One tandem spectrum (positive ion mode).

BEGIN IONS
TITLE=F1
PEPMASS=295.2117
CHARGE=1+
55.0551 67 C4H7+
57.0708 128 C4H9+
73.0659 40 C4H9O+
83.0863 48 C6H11+
89.0604 999 C4H9O2+
101.0967 112 C6H13O+
123.1174 133 C9H15+
133.0864 160 C6H13O3+
145.1225 52 C8H17O2+
222.1492 124
END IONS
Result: C14H31O6+; most likely C14H30O6 as [M+H]+. No structure assigned. Class: Organooxygen compounds. Eluted at 10.1 min.
Possible structures for C14H30O6 [M+H]+ (probability): 2-[2-[2-[2-(2-butoxyethoxy)ethoxy]ethoxy]ethoxy]ethanol, CCCCOCCOCCOCCOCCOCCO 0.50 | none of these 0.50

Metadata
Source given for the study: environmental samples
This injection: method: hydroxyl derivatization
Study: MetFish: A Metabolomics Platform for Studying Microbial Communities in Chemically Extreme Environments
